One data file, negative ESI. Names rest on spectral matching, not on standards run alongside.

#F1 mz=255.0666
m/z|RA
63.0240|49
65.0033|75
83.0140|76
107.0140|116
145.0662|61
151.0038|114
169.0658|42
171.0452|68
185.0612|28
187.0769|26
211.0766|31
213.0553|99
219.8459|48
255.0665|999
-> C15H12O4, seen as [M-H]-. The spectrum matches Pinocembrin, O=C1CC(c2ccccc2)Oc2cc(O)cc(O)c21 (MSI level 2). Isomers are not excluded. Energy setting: 27.5.

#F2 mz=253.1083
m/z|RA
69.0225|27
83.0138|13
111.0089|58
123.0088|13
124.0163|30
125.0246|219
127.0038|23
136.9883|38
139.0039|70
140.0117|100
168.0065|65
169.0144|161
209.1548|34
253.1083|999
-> Peaks explained: 169.0144 C7H5O5-, 127.0038 C5H3O4-, 125.0246 C6H5O3-, 111.0089 C5H3O3-. Likely formula C13H18O5 ([M-H]-, ion C13H17O5-). Likely class: Benzene and substituted derivatives. Energy setting: 27.5.
Structure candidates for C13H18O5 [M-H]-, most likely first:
- 0.15 Hexyl gallate, CCCCCCOC(=O)c1cc(O)c(O)c(O)c1
- 0.85 not listed

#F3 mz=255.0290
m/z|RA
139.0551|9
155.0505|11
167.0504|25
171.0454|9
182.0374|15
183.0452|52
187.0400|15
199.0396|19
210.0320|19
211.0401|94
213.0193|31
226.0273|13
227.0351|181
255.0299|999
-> Likely formula C14H8O5 ([M-H]-, ion C14H7O5-). Energy setting: 27.5.

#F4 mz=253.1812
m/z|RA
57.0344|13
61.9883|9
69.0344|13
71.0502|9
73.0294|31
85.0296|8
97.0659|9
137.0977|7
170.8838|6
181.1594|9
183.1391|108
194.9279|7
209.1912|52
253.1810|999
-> Likely formula C15H26O3 ([M-H]-, ion C15H25O3-). Energy setting: 27.5.

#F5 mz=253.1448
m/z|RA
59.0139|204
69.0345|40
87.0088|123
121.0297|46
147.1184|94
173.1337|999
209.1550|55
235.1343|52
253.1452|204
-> Assigned ions: 173.1337 C13H17-, 87.0088 C3H3O3-, 59.0139 C2H3O2-. Ion formula C14H21O4-; adduct and structure open. Energy setting: 27.5.

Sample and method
Organism listed for the study: Persicaria chinensis
Mass spectrometer: Q Exactive
Data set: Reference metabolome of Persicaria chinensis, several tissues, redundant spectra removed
